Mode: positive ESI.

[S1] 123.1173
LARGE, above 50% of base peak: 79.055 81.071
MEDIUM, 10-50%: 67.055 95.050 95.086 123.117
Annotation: Composition C9H15+; not identified further. Estimated probability 1.00. Retention time: 17.7 min.
Annotated peaks: m/z 123.117 precursor; m/z 95.086 C7H11+ (C2H4 lost); m/z 81.071 C6H9+ (C3H6 lost); m/z 79.055 C6H7+ (C3H8 lost); m/z 67.055 C5H7+ (C4H8 lost)

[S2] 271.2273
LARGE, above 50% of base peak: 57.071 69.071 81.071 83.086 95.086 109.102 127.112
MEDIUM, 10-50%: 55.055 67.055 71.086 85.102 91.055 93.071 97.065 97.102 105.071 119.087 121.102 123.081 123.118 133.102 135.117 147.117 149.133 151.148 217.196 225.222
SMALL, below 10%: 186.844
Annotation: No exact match. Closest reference: FA 16:1 ([M+H]+ 255.2319), shifted by +15.9949 (+O). Formula C16H30O3, [M+H]+. Suggests an extra oxygen (hydroxylated or oxidized form). The link is tentative. Retention time: 17.7 min.
Annotated peaks: m/z 151.148 C11H19+; m/z 149.133 C11H17+; m/z 135.117 C10H15+; m/z 127.112 C8H15O+; m/z 123.118 C9H15+; m/z 123.081 C8H11O+; m/z 121.102 C9H13+; m/z 109.102 C8H13+; m/z 97.102 C7H13+; m/z 97.065 C6H9O+; m/z 95.086 C7H11+; m/z 93.071 C7H9+; m/z 91.055 C7H7+; m/z 85.102 C6H13+; m/z 83.086 C6H11+; m/z 81.071 C6H9+; m/z 71.086 C5H11+; m/z 69.071 C5H9+; m/z 67.055 C5H7+; m/z 57.071 C4H9+; m/z 55.055 C4H7+

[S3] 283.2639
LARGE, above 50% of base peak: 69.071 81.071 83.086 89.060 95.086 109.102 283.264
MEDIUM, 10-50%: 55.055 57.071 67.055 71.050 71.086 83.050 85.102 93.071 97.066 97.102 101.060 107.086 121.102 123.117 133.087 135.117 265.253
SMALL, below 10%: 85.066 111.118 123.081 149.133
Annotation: Likely formula C18H34O2 ([M+H]+, ion C18H35O2+). Estimated probability 0.82. Retention time: 17.7 min.
Annotated peaks: m/z 283.264 precursor; m/z 265.253 C18H33O+ (H2O lost); m/z 149.133 C11H17+; m/z 135.117 C10H15+; m/z 123.117 C9H15+; m/z 123.081 C8H11O+; m/z 121.102 C9H13+; m/z 111.118 C8H15+; m/z 109.102 C8H13+; m/z 107.086 C8H11+; m/z 101.060 C5H9O2+; m/z 97.102 C7H13+; m/z 97.066 C6H9O+; m/z 95.086 C7H11+; m/z 93.071 C7H9+; m/z 85.102 C6H13+; m/z 85.066 C5H9O+; m/z 83.086 C6H11+; m/z 83.050 C5H7O+; m/z 81.071 C6H9+; m/z 71.086 C5H11+; m/z 71.050 C4H7O+; m/z 69.071 C5H9+; m/z 67.055 C5H7+; m/z 57.071 C4H9+; m/z 55.055 C4H7+

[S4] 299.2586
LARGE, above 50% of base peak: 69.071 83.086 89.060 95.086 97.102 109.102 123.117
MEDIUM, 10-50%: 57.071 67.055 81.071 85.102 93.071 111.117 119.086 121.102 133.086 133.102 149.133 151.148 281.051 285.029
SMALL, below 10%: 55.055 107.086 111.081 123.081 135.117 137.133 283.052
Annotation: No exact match. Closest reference: FA 18:1 ([M+H-H2O]+ 265.2526), shifted by +34.0055 (+H2O2). That gives C18H35O3+. The scaffold is a hypothesis. Retention time: 17.8 min.
Annotated peaks: m/z 151.148 C11H19+; m/z 149.133 C11H17+; m/z 137.133 C10H17+; m/z 135.117 C10H15+; m/z 123.117 C9H15+; m/z 121.102 C9H13+; m/z 111.117 C8H15+; m/z 111.081 C7H11O+; m/z 109.102 C8H13+; m/z 107.086 C8H11+; m/z 97.102 C7H13+; m/z 95.086 C7H11+; m/z 93.071 C7H9+; m/z 85.102 C6H13+; m/z 83.086 C6H11+; m/z 81.071 C6H9+; m/z 69.071 C5H9+; m/z 67.055 C5H7+; m/z 57.071 C4H9+; m/z 55.055 C4H7+

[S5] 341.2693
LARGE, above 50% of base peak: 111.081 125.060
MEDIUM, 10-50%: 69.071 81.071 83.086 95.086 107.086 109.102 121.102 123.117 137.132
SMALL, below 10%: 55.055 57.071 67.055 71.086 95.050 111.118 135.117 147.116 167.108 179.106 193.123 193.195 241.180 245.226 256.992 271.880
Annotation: Likely formula C20H36O4 ([M+H]+, ion C20H37O4+). Estimated probability 0.81. Retention time: 17.8 min.
Annotated peaks: m/z 241.180 C14H25O3+; m/z 167.108 C10H15O2+; m/z 137.132 C10H17+; m/z 135.117 C10H15+; m/z 125.060 C7H9O2+; m/z 123.117 C9H15+; m/z 121.102 C9H13+; m/z 111.118 C8H15+; m/z 111.081 C7H11O+; m/z 109.102 C8H13+; m/z 107.086 C8H11+; m/z 95.086 C7H11+; m/z 95.050 C6H7O+; m/z 83.086 C6H11+; m/z 81.071 C6H9+; m/z 71.086 C5H11+; m/z 69.071 C5H9+; m/z 67.055 C5H7+; m/z 57.071 C4H9+; m/z 55.055 C4H7+

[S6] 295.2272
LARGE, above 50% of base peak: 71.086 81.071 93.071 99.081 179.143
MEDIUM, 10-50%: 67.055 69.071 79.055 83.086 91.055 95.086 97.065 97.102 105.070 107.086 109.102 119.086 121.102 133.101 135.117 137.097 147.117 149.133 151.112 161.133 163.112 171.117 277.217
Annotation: Composition C18H31O3+; not identified further. Likely class: Fatty Acyls. Estimated probability 1.00. Retention time: 17.8 min.
Annotated peaks: m/z 277.217 C18H29O2+ (H2O lost); m/z 179.143 C12H19O+; m/z 163.112 C11H15O+; m/z 161.133 C12H17+; m/z 151.112 C10H15O+; m/z 149.133 C11H17+; m/z 147.117 C11H15+; m/z 137.097 C9H13O+; m/z 135.117 C10H15+; m/z 133.101 C10H13+; m/z 121.102 C9H13+; m/z 119.086 C9H11+; m/z 109.102 C8H13+; m/z 107.086 C8H11+; m/z 105.070 C8H9+; m/z 99.081 C6H11O+; m/z 97.102 C7H13+; m/z 97.065 C6H9O+; m/z 95.086 C7H11+; m/z 93.071 C7H9+; m/z 91.055 C7H7+; m/z 83.086 C6H11+; m/z 81.071 C6H9+; m/z 79.055 C6H7+; m/z 71.086 C5H11+; m/z 69.071 C5H9+; m/z 67.055 C5H7+

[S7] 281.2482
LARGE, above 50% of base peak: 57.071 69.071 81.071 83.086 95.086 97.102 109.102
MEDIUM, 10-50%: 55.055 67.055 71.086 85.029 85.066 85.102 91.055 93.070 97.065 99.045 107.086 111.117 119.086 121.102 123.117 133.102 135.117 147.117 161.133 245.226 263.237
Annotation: Composition C18H33O2+; not identified further. Likely class: Fatty Acyls. Estimated probability 1.00. Retention time: 17.8 min.
Annotated peaks: m/z 263.237 C18H31O+ (H2O lost); m/z 245.226 C18H29+ (2 H2O lost); m/z 147.117 C11H15+; m/z 135.117 C10H15+; m/z 133.102 C10H13+; m/z 123.117 C9H15+; m/z 121.102 C9H13+; m/z 119.086 C9H11+; m/z 111.117 C8H15+; m/z 109.102 C8H13+; m/z 107.086 C8H11+; m/z 99.045 C5H7O2+; m/z 97.102 C7H13+; m/z 97.065 C6H9O+; m/z 95.086 C7H11+; m/z 93.070 C7H9+; m/z 91.055 C7H7+; m/z 85.102 C6H13+; m/z 85.066 C5H9O+; m/z 85.029 C4H5O2+; m/z 83.086 C6H11+; m/z 81.071 C6H9+; m/z 71.086 C5H11+; m/z 69.071 C5H9+; m/z 67.055 C5H7+; m/z 57.071 C4H9+; m/z 55.055 C4H7+

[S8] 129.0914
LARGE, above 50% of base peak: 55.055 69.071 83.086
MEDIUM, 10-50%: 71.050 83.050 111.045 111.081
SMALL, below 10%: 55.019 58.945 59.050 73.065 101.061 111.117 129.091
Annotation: Likely formula C7H12O2 ([M+H]+, ion C7H13O2+). Estimated probability 0.90. Retention time: 17.8 min.
Annotated peaks: m/z 129.091 precursor; m/z 111.081 C7H11O+ (H2O lost); m/z 101.061 C5H9O2+ (C2H4 lost); m/z 83.086 C6H11+ (CH2O2 lost); m/z 83.050 C5H7O+ (C2H6O lost); m/z 73.065 C4H9O+ (C3H4O lost); m/z 71.050 C4H7O+ (C3H6O lost); m/z 69.071 C5H9+ (C2H4O2 lost); m/z 59.050 C3H7O+ (C4H6O lost); m/z 55.055 C4H7+ (C3H6O2 lost); m/z 55.019 C3H3O+ (C4H10O lost)

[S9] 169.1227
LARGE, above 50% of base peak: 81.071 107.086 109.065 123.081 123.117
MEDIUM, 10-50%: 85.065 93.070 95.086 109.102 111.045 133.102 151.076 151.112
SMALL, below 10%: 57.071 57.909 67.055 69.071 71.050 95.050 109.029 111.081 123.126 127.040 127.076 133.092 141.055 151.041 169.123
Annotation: Likely formula C10H16O2 ([M+H]+, ion C10H17O2+). Estimated probability 0.93. Retention time: 17.8 min.
Annotated peaks: m/z 169.123 precursor; m/z 151.112 C10H15O+ (H2O lost); m/z 133.102 C10H13+ (2 H2O lost); m/z 127.076 C7H11O2+ (C3H6 lost); m/z 123.117 C9H15+ (CH2O2 lost); m/z 123.081 C8H11O+ (C2H6O lost); m/z 111.081 C7H11O+ (C3H6O lost); m/z 111.045 C6H7O2+ (C4H10 lost); m/z 109.102 C8H13+ (C2H4O2 lost); m/z 109.065 C7H9O+ (C3H8O lost); m/z 107.086 C8H11+ (C2H6O2 lost); m/z 95.086 C7H11+ (C3H6O2 lost); m/z 95.050 C6H7O+ (C4H10O lost); m/z 93.070 C7H9+ (C3H8O2 lost); m/z 85.065 C5H9O+ (C5H8O lost); m/z 81.071 C6H9+ (C4H8O2 lost); m/z 71.050 C4H7O+ (C6H10O lost); m/z 69.071 C5H9+; m/z 67.055 C5H7+; m/z 57.071 C4H9+
Possible structures for C10H16O2 [M+H]+ (probability): diosphenol, CC1=C(O)C(=O)C(C(C)C)CC1, p=0.11; Geranic acid, CC(C)=CCCC(C)=CC(=O)O, p=0.05; Massoia lactone, CCCCCC1CC=CC(=O)O1, p=0.04; something else, p=0.80

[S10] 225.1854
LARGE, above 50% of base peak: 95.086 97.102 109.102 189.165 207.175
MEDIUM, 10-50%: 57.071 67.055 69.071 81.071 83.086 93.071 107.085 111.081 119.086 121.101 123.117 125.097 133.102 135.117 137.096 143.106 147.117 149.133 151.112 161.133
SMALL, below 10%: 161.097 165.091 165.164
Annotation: Composition C14H25O2+; not identified further. Estimated probability 1.00. Retention time: 17.8 min.
Annotated peaks: m/z 207.175 C14H23O+ (H2O lost); m/z 189.165 C14H21+ (2 H2O lost); m/z 165.164 C12H21+ (C2H4O2 lost); m/z 161.133 C12H17+ (C2H8O2 lost); m/z 151.112 C10H15O+ (C4H10O lost); m/z 149.133 C11H17+ (C3H8O2 lost); m/z 147.117 C11H15+ (C3H10O2 lost); m/z 143.106 C8H15O2+ (C6H10 lost); m/z 137.096 C9H13O+ (C5H12O lost); m/z 135.117 C10H15+ (C4H10O2 lost); m/z 125.097 C8H13O+; m/z 123.117 C9H15+; m/z 121.101 C9H13+; m/z 119.086 C9H11+; m/z 111.081 C7H11O+; m/z 109.102 C8H13+; m/z 107.085 C8H11+; m/z 97.102 C7H13+; m/z 95.086 C7H11+; m/z 93.071 C7H9+; m/z 83.086 C6H11+; m/z 81.071 C6H9+; m/z 69.071 C5H9+; m/z 67.055 C5H7+; m/z 57.071 C4H9+

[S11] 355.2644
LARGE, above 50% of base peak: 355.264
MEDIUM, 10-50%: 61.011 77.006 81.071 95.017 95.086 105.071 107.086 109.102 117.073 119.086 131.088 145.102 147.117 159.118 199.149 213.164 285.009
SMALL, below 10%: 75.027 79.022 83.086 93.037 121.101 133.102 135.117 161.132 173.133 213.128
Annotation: Composition C24H35O2+; not identified further. Likely class: Steroids and steroid derivatives. Estimated probability 1.00. Retention time: 17.8 min.
Annotated peaks: m/z 355.264 precursor; m/z 213.164 C16H21+; m/z 213.128 C15H17O+; m/z 199.149 C15H19+; m/z 173.133 C13H17+; m/z 161.132 C12H17+; m/z 159.118 C12H15+; m/z 147.117 C11H15+; m/z 145.102 C11H13+; m/z 135.117 C10H15+; m/z 133.102 C10H13+; m/z 121.101 C9H13+; m/z 119.086 C9H11+; m/z 109.102 C8H13+; m/z 107.086 C8H11+; m/z 105.071 C8H9+; m/z 95.086 C7H11+; m/z 83.086 C6H11+; m/z 81.071 C6H9+
Possible structures for C24H38O4 [M+H-2H2O]+ (probability): Apocholic acid, CC(CCC(=O)O)C1CCC2=C3CCC4CC(O)CCC4(C)C3CC(O)C21C, p=0.07; 3a,7k-chenodeoxy-cholic-acid, CC(CCC(=O)O)C1CCC2C3C(=O)CC4CC(O)CCC4(C)C3CCC12C, p=0.04; something else, p=0.89

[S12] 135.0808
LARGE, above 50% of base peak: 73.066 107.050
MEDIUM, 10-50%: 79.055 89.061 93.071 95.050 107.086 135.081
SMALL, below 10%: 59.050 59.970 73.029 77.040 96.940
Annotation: Composition C9H11O+; not identified further. Estimated probability 1.00. Retention time: 17.8 min.
Annotated peaks: m/z 135.081 precursor; m/z 107.086 C8H11+ (CO lost); m/z 107.050 C7H7O+ (C2H4 lost); m/z 95.050 C6H7O+ (C3H4 lost); m/z 93.071 C7H9+ (C2H2O lost); m/z 79.055 C6H7+ (C3H4O lost); m/z 77.040 C6H5+ (C3H6O lost); m/z 59.050 C3H7O+ (C6H4 lost)

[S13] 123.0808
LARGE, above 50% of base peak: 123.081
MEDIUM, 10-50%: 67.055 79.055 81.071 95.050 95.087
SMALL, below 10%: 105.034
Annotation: Likely formula C8H10O ([M+H]+, ion C8H11O+). Estimated probability 0.99. Retention time: 17.8 min.
Annotated peaks: m/z 123.081 precursor; m/z 95.087 C7H11+ (CO lost); m/z 95.050 C6H7O+ (C2H4 lost); m/z 81.071 C6H9+ (C2H2O lost); m/z 79.055 C6H7+ (C2H4O lost); m/z 67.055 C5H7+ (C3H4O lost)
Possible structures for C8H10O [M+H]+ (probability): 4-Ethylphenol, CCc1ccc(O)cc1, p=0.07; 1-Phenylethanol, CC(O)c1ccccc1, p=0.07; 2-Ethylphenol, CCc1ccccc1O, p=0.04; 2-Methylbenzyl alcohol, Cc1ccccc1CO, p=0.03; something else, p=0.79

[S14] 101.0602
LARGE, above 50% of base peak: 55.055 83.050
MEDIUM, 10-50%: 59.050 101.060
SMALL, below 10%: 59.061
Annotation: Composition C5H9O2+; not identified further. Likely class: Lactones. Estimated probability 1.00. Retention time: 17.9 min.
Annotated peaks: m/z 101.060 precursor; m/z 83.050 C5H7O+ (H2O lost); m/z 59.050 C3H7O+ (C2H2O lost); m/z 55.055 C4H7+ (CH2O2 lost)

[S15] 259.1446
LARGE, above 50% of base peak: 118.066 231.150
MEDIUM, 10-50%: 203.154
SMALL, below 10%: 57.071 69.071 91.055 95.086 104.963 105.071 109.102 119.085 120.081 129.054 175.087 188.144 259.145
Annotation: Composition C15H19N2O2+; not identified further. Estimated probability 0.99. Retention time: 17.9 min.
Annotated peaks: m/z 259.145 precursor; m/z 231.150 C14H19N2O+ (CO lost); m/z 203.154 C13H19N2+ (C2O2 lost); m/z 188.144 C13H18N+ (C2HNO2 lost); m/z 175.087 C10H11N2O+ (C5H8O lost); m/z 120.081 C8H10N+; m/z 119.085 C9H11+; m/z 118.066 C8H8N+; m/z 109.102 C8H13+; m/z 105.071 C8H9+; m/z 95.086 C7H11+; m/z 91.055 C7H7+; m/z 69.071 C5H9+; m/z 57.071 C4H9+
Possible structures (probability): cyclo(dehydrophenylalanyl-leucyl), CC(C)CC1NC(=O)C(=Cc2ccccc2)NC1=O as [M+H]+, p=0.15; 3-benzylidene-6-(2S-but-2-yl)piperazine-2,5-dione, CCC(C)C1NC(=O)C(=Cc2ccccc2)NC1=O as [M+H]+, p=0.05; CCC(C)C1NC(=O)C(C(O)c2ccccc2)NC1=O as [M+H-H2O]+ (in silico), p=0.03; something else, p=0.77

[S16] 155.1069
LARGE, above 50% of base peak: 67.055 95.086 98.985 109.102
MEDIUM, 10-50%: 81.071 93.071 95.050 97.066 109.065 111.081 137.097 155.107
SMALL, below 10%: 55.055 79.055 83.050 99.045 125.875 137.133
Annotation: Likely formula C9H14O2 ([M+H]+, ion C9H15O2+). Estimated probability 0.84. Retention time: 17.9 min.
Annotated peaks: m/z 155.107 precursor; m/z 137.097 C9H13O+ (H2O lost); m/z 111.081 C7H11O+ (C2H4O lost); m/z 109.102 C8H13+ (CH2O2 lost); m/z 109.065 C7H9O+ (C2H6O lost); m/z 99.045 C5H7O2+ (C4H8 lost); m/z 97.066 C6H9O+ (C3H6O lost); m/z 95.086 C7H11+ (C2H4O2 lost); m/z 95.050 C6H7O+ (C3H8O lost); m/z 93.071 C7H9+ (C2H6O2 lost); m/z 83.050 C5H7O+ (C4H8O lost); m/z 81.071 C6H9+ (C3H6O2 lost); m/z 79.055 C6H7+ (C3H8O2 lost); m/z 67.055 C5H7+ (C4H8O2 lost); m/z 55.055 C4H7+

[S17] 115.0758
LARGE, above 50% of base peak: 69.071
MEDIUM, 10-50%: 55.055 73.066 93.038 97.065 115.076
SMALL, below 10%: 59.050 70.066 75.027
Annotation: Likely formula C6H10O2 ([M+H]+, ion C6H11O2+). Estimated probability 0.98. Retention time: 17.9 min.
Annotated peaks: m/z 115.076 precursor; m/z 97.065 C6H9O+ (H2O lost); m/z 73.066 C4H9O+ (C2H2O lost); m/z 69.071 C5H9+ (CH2O2 lost); m/z 59.050 C3H7O+ (C3H4O lost); m/z 55.055 C4H7+ (C2H4O2 lost)
Possible structures for C6H10O2 [M+H]+ (probability): hex-4-enoic acid, CC=CCCC(=O)O, p=0.07; 4-methyl-4-pentenoic acid, C=C(C)CCC(=O)O, p=0.05; Hexane-2,5-dione, CC(=O)CCC(C)=O, p=0.05; something else, p=0.83

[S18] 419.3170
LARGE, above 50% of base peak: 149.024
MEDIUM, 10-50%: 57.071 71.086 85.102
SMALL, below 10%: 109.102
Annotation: Formula C26H42O4 ([M+H]+), rings plus double bonds: 6. No structure assigned. Retention time: 17.9 min.
Annotated peaks: m/z 149.024 C8H5O3+; m/z 109.102 C8H13+; m/z 85.102 C6H13+; m/z 71.086 C5H11+; m/z 57.071 C4H9+

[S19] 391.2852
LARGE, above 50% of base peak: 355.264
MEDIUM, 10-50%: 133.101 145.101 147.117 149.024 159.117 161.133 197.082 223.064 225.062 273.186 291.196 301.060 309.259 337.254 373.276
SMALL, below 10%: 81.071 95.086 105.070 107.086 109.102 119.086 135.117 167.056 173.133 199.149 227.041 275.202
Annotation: Composition C24H39O4+; not identified further. Likely class: Steroids and steroid derivatives. Estimated probability 1.00. Retention time: 17.9 min.
Annotated peaks: m/z 373.276 C24H37O3+ (H2O lost); m/z 355.264 C24H35O2+ (2 H2O lost); m/z 337.254 C24H33O+ (3 H2O lost); m/z 309.259 C23H33+ (CH6O4 lost); m/z 291.196 C18H27O3+; m/z 275.202 C18H27O2+; m/z 273.186 C18H25O2+; m/z 199.149 C15H19+; m/z 197.082 C10H13O4+; m/z 173.133 C13H17+; m/z 161.133 C12H17+; m/z 159.117 C12H15+; m/z 149.024 C8H5O3+; m/z 147.117 C11H15+; m/z 145.101 C11H13+; m/z 135.117 C10H15+; m/z 133.101 C10H13+; m/z 119.086 C9H11+; m/z 109.102 C8H13+; m/z 107.086 C8H11+; m/z 105.070 C8H9+; m/z 95.086 C7H11+; m/z 81.071 C6H9+

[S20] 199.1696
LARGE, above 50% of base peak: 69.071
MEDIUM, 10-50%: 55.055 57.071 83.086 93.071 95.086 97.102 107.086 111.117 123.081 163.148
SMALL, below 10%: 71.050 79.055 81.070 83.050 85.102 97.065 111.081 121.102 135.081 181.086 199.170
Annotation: Composition C12H23O2+; not identified further. Estimated probability 1.00. Retention time: 17.9 min.
Annotated peaks: m/z 199.170 precursor; m/z 163.148 C12H19+ (2 H2O lost); m/z 121.102 C9H13+ (C3H10O2 lost); m/z 111.117 C8H15+ (C4H8O2 lost); m/z 111.081 C7H11O+ (C5H12O lost); m/z 107.086 C8H11+ (C4H12O2 lost); m/z 97.102 C7H13+; m/z 97.065 C6H9O+; m/z 95.086 C7H11+; m/z 93.071 C7H9+; m/z 85.102 C6H13+; m/z 83.086 C6H11+; m/z 83.050 C5H7O+; m/z 81.070 C6H9+; m/z 79.055 C6H7+; m/z 71.050 C4H7O+; m/z 69.071 C5H9+; m/z 57.071 C4H9+; m/z 55.055 C4H7+

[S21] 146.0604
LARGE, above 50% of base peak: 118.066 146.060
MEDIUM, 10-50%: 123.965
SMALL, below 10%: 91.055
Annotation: Composition C9H8NO+; not identified further. Estimated probability 1.00. Retention time: 17.9 min.
Annotated peaks: m/z 146.060 precursor; m/z 118.066 C8H8N+ (CO lost); m/z 91.055 C7H7+ (C2HNO lost)

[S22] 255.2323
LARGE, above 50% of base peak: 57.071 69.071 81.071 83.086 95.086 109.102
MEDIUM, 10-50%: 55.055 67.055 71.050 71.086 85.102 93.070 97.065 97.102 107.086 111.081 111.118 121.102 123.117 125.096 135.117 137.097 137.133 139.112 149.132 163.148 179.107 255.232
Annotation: Composition C16H31O2+; not identified further. Estimated probability 1.00. Retention time: 17.9 min.
Annotated peaks: m/z 255.232 precursor; m/z 139.112 C9H15O+; m/z 137.133 C10H17+; m/z 137.097 C9H13O+; m/z 135.117 C10H15+; m/z 125.096 C8H13O+; m/z 123.117 C9H15+; m/z 121.102 C9H13+; m/z 111.118 C8H15+; m/z 111.081 C7H11O+; m/z 109.102 C8H13+; m/z 107.086 C8H11+; m/z 97.102 C7H13+; m/z 97.065 C6H9O+; m/z 95.086 C7H11+; m/z 93.070 C7H9+; m/z 85.102 C6H13+; m/z 83.086 C6H11+; m/z 81.071 C6H9+; m/z 71.086 C5H11+; m/z 71.050 C4H7O+; m/z 69.071 C5H9+; m/z 67.055 C5H7+; m/z 57.071 C4H9+; m/z 55.055 C4H7+

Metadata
Species: Mus musculus
Acquired on: Q-Exactive
Study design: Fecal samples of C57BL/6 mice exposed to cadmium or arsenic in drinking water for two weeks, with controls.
Sample: time: 2 weeks exposure; material: feces; strain: C57BL/6; medium: drinking water; method: nanoLC Q-Exactive positive DDA
Study: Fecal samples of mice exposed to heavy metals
